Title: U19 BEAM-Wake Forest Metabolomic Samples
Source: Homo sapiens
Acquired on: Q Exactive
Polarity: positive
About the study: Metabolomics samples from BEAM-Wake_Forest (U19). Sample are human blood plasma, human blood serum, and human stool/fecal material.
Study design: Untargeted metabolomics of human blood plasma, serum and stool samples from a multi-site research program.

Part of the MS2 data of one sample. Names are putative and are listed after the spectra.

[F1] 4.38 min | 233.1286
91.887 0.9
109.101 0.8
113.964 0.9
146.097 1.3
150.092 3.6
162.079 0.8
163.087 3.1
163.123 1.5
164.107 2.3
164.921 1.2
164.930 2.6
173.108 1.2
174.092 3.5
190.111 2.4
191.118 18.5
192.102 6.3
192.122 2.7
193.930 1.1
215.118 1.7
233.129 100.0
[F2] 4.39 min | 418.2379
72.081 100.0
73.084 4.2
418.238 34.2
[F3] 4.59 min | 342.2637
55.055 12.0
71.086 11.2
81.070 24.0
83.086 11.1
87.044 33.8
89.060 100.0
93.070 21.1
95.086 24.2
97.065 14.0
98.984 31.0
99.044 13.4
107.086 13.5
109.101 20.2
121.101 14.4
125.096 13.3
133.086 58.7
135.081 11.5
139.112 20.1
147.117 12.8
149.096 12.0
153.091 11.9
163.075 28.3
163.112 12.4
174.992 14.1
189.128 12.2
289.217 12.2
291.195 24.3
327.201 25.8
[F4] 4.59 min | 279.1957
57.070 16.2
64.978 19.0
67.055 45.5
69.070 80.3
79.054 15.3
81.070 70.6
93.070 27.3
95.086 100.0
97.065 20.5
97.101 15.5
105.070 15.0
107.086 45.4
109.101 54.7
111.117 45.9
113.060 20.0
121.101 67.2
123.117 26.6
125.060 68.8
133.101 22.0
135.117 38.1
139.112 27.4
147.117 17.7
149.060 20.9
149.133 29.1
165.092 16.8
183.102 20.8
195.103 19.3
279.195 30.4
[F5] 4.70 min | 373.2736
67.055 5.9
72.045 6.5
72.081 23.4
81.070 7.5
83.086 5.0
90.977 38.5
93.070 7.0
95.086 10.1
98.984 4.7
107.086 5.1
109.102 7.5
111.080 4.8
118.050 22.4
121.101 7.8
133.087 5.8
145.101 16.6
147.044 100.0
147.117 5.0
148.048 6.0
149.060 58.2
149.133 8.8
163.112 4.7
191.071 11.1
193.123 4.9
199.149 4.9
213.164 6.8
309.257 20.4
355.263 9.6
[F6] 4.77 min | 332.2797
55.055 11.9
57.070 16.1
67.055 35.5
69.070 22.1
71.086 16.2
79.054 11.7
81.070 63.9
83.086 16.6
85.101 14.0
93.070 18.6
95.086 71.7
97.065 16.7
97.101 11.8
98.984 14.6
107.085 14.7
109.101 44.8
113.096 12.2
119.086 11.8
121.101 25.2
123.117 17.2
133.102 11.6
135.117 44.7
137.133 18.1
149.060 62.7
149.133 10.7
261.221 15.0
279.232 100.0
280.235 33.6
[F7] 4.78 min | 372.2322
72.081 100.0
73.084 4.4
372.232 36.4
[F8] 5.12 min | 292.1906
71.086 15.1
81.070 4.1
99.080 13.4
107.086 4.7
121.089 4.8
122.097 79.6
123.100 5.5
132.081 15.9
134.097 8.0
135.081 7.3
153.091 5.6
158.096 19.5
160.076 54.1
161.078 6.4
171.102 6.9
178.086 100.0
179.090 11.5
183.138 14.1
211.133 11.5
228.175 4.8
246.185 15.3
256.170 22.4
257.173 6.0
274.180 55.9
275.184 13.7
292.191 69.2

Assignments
F1 (233.1286): The ion is C13H17N2O2+.
Fragment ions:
- 109.101 C8H13+
- 146.097 C10H12N+ (loss of C3H5NO2)
- 150.092 C9H12NO+ (loss of C4H5NO)
- 163.087 C9H11N2O+ (loss of C4H6O)
- 163.123 C10H15N2+ (loss of C3H2O2)
- 164.107 C10H14NO+ (loss of C3H3NO)
- 173.108 C11H13N2+ (loss of C2H4O2)
- 174.092 C11H12NO+ (loss of C2H5NO)
- 190.111 C11H14N2O+•
- 191.118 C11H15N2O+ (loss of C2H2O)
- 192.102 C11H14NO2+ (loss of C2H3N)
- 215.118 C13H15N2O+ (loss of H2O)
- 233.129 C13H17N2O2+ precursor
F2 (418.2379): Likely formula C27H31NO3 ([M+H]+, ion C27H32NO3+). Class: Stilbenes.
Fragment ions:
- 72.081 C4H10N+
- 418.238 C27H32NO3+ precursor
Possible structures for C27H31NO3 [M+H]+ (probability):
- CCC(=C(c1ccc(OCCN(C)C)cc1)c1ccc(O)c(OC)c1)c1ccccc1 (0.07)
- CN(C)CCOc1ccc(C(=C(CCCO)c2ccccc2)c2ccc(O)cc2)cc1 (0.05)
- something else (0.88)
F3 (342.2637): Likely formula C19H32O4 ([M+NH4]+, ion C19H36NO4+). Estimated probability 0.95.
Fragment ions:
- 55.055 C4H7+
- 71.086 C5H11+
- 81.070 C6H9+
- 83.086 C6H11+
- 87.044 C4H7O2+
- 93.070 C7H9+
- 95.086 C7H11+
- 97.065 C6H9O+
- 99.044 C5H7O2+
- 107.086 C8H11+
- 109.101 C8H13+
- 121.101 C9H13+
- 125.096 C8H13O+
- 135.081 C9H11O+
- 139.112 C9H15O+
- 147.117 C11H15+
- 149.096 C10H13O+
- 153.091 C9H13O2+
- 163.075 C10H11O2+
- 163.112 C11H15O+
- 289.217 C19H29O2+ (loss of 2 H2O + NH3)
F4 (279.1957): The ion is C17H27O3+.
Fragment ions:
- 57.070 C4H9+
- 67.055 C5H7+
- 69.070 C5H9+
- 79.054 C6H7+
- 81.070 C6H9+
- 93.070 C7H9+
- 95.086 C7H11+
- 97.065 C6H9O+
- 97.101 C7H13+
- 105.070 C8H9+
- 107.086 C8H11+
- 109.101 C8H13+
- 111.117 C8H15+
- 113.060 C6H9O2+
- 121.101 C9H13+
- 123.117 C9H15+
- 125.060 C7H9O2+
- 133.101 C10H13+
- 135.117 C10H15+
- 139.112 C9H15O+
- 147.117 C11H15+
- 149.060 C9H9O2+
- 149.133 C11H17+
- 165.092 C10H13O2+
- 183.102 C10H15O3+ (loss of C7H12)
- 195.103 C11H15O3+ (loss of C6H12)
- 279.195 C17H27O3+ precursor
F5 (373.2736): The ion is C24H37O3+. Class: Steroids and steroid derivatives. Estimated probability 1.00.
Fragment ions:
- 67.055 C5H7+
- 81.070 C6H9+
- 83.086 C6H11+
- 93.070 C7H9+
- 95.086 C7H11+
- 107.086 C8H11+
- 109.102 C8H13+
- 111.080 C7H11O+
- 121.101 C9H13+
- 145.101 C11H13+
- 147.044 C9H7O2+
- 147.117 C11H15+
- 149.060 C9H9O2+
- 149.133 C11H17+
- 163.112 C11H15O+
- 191.071 C11H11O3+
- 193.123 C12H17O2+
- 199.149 C15H19+
- 213.164 C16H21+
- 309.257 C23H33+ (loss of CH2O2 + H2O)
- 355.263 C24H35O2+ (loss of H2O)
Possible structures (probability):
- CC(CCC(=O)O)C1CCC2C3CCC4CC=CCC4(C)C3CC(=O)C12C as [M+H]+ (in silico) (0.06)
- 12-Ketolithocholic acid, CC(CCC(=O)O)C1CCC2C3CCC4CC(O)CCC4(C)C3CC(=O)C12C as [M+H-H2O]+ (0.04)
- something else (0.90)
F6 (332.2797): Likely formula C18H34O4 ([M+NH4]+, ion C18H38NO4+).
Fragment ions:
- 55.055 C4H7+
- 57.070 C4H9+
- 67.055 C5H7+
- 69.070 C5H9+
- 71.086 C5H11+
- 79.054 C6H7+
- 81.070 C6H9+
- 83.086 C6H11+
- 85.101 C6H13+
- 93.070 C7H9+
- 95.086 C7H11+
- 97.065 C6H9O+
- 97.101 C7H13+
- 107.085 C8H11+
- 109.101 C8H13+
- 113.096 C7H13O+
- 119.086 C9H11+
- 121.101 C9H13+
- 123.117 C9H15+
- 133.102 C10H13+
- 135.117 C10H15+
- 137.133 C10H17+
- 149.133 C11H17+
- 261.221 C18H29O+ (loss of H9NO3)
- 279.232 C18H31O2+ (loss of 2 H2O + NH3)
F7 (372.2322): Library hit: tamoxifen; C26H29NO; [M+H]+; CCC(=C(c1ccccc1)c1ccc(OCCN(C)C)cc1)c1ccccc1. Class: Stilbenes.
Fragment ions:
- 72.081 C4H10N+ (piece *CCN(C)C)
- 372.232 C26H30NO+ precursor
F8 (292.1906): Likely formula C17H25NO3 ([M+H]+, ion C17H26NO3+).
Fragment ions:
- 71.086 C5H11+
- 81.070 C6H9+
- 99.080 C6H11O+
- 107.086 C8H11+
- 122.097 C8H12N+
- 132.081 C9H10N+
- 134.097 C9H12N+
- 135.081 C9H11O+
- 153.091 C9H13O2+
- 158.096 C11H12N+
- 160.076 C10H10NO+
- 171.102 C9H15O3+
- 178.086 C10H12NO2+
- 183.138 C11H19O2+
- 211.133 C12H19O3+ (loss of C5H7N)
- 228.175 C16H22N+ (loss of CH2O2 + H2O)
- 246.185 C16H24NO+ (loss of CH2O2)
- 256.170 C17H22NO+ (loss of 2 H2O)
- 274.180 C17H24NO2+ (loss of H2O)
- 292.191 C17H26NO3+ precursor
